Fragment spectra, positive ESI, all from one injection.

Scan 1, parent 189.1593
72.0438;3|72.0801;7 "C4H10N+"|84.0800;91 "C5H10N+"|85.0636;4|
85.0825;5|100.0752;21 "C5H10NO+ (loss of C4H11NO)"|130.0854;11 "C6H12NO2+ (loss of C3H9N)"|132.1012;100 "C6H14NO2+ (loss of C3H7N)"|
144.1381;10 "C8H18NO+ (loss of CH3NO)"|171.1492;7 "C9H19N2O+ (loss of H2O)"
Annotation: The ion is C9H21N2O2+. Eluted at 13 s.

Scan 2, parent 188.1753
70.0647;16 "C4H8N+"|72.0793;15|84.0806;100 "C5H10N+"|85.0850;6|
96.0445;10 "C5H6NO+ (loss of C4H16N2)"|100.0751;29 "C5H10NO+ (loss of C4H12N2)"|113.0090;6|114.0879;7|
115.0488;11|116.0696;9|126.0627;6|126.0906;6|
129.1005;7|130.0853;20|132.1016;51|142.0844;10|
142.1236;14|143.0194;5|144.1030;6|144.1349;7|
168.0988;6|186.1140;9
Annotation: Ion C9H22N3O+, likely [M+H]+ of C9H21N3O; structure open. Eluted at 16 s.
Ranked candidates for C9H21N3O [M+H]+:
- N1-Acetylspermidine, CC(=O)NCCCNCCCCN (0.07)
- N8-Acetylspermidine, CC(=O)NCCCCNCCCN (0.04)
- none of these (0.89)

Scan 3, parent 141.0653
68.0490;4 "C4H6N+ (loss of C2H3NO2)"|81.0442;100 "C4H5N2+ (loss of C2H4O2)"|82.0509;11|84.0796;6|
93.0444;43 "C5H5N2+ (loss of CH4O2)"|94.0311;5|94.0477;6|95.0597;80 "C5H7N2+ (loss of CH2O2)"|
96.0439;10 "C5H6NO+ (loss of CH3NO)"|96.0665;11|98.0955;10|112.0391;4 "C5H6NO2+ (loss of CH3N)"|
121.0388;25|122.0424;7|123.0550;22 "C6H7N2O+ (loss of H2O)"|139.0484;9|
141.0641;11 "precursor"
Annotation: Ion C6H9N2O2+, likely [M+H]+ of C6H8N2O2; structure open. Eluted at 17 s.
Ranked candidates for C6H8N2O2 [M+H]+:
- imidazole propionate, O=C(O)CCc1c[nH]cn1 (0.36)
- 1-hydroxy-3-(1H-imidazol-4-yl)propan-2-one, O=C(CO)Cc1c[nH]cn1 (0.04)
- none of these (0.60)

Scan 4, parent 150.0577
61.0107;46 "C2H5S+ (loss of C3H7NO2)"|74.0235;8 "C2H4NO2+ (loss of C3H8S)"|74.0591;9 "C3H8NO+ (loss of C2H4OS)"|84.0440;100 "C4H6NO+ (loss of CH6OS)"|
85.0277;8 "C4H5O2+ (loss of CH7NS)"|85.0486;8|85.0848;8|87.0255;23 "C4H7S+ (loss of CH5NO2)"|
96.0441;7 "C5H6NO+ (loss of H6OS)"|102.0529;15|104.0535;18|107.0679;16|
108.0182;7|109.0524;18|110.0337;40|120.0815;9|
121.0746;11|121.0863;12|133.0302;36 "C5H9O2S+ (loss of NH3)"|135.0294;21|
136.0111;25|148.0953;9
Annotation: The ion is C5H12NO2S+. Likely class: Carboxylic acids and derivatives. Eluted at 17 s.

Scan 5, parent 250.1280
72.0800;4|84.0799;9 "C5H10N+"|87.0312;10|114.0911;8 "C6H12NO+"|
116.0695;4 "C5H10NO2+"|126.0910;3|130.0861;3|131.0573;17|
137.0450;14|142.0853;3|150.0904;5 "C9H12NO+"|168.1013;42 "C9H14NO2+ (loss of CH6O4)"|
169.1028;3|186.1118;100 "C9H16NO3+ (loss of CH2O2 + H2O)"|187.1157;9|196.0964;3|
204.1218;5 "C9H18NO4+ (loss of CH2O2)"|214.1064;21 "C10H16NO4+ (loss of 2 H2O)"|232.1176;12 "C10H18NO5+ (loss of H2O)"
Annotation: Ion C10H20NO6+, likely [M+H]+ of C10H19NO6; structure open. Likely class: Carboxylic acids and derivatives. Eluted at 18 s.
Ranked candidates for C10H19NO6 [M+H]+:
- CC(C)C(NCC(=O)C(O)C(O)CO)C(=O)O (0.30)
- O=C(O)CCCCNCC1(O)OCC(O)C1O (0.08)
- none of these (0.62)

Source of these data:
Sample origin: Homo sapiens
MS platform: maXis
Preparation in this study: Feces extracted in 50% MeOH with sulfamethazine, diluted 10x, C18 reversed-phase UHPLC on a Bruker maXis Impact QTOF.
This injection: clinical group: HIV infection with opioid and methamphetamine addiction; treatment: no buffer; extract: 50% methanol; material: feces; method: C18 RP-UHPLC, Bruker maXis Impact
Title: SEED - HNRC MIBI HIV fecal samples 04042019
Tags: CMI, SEED, HIV, fecal, Human
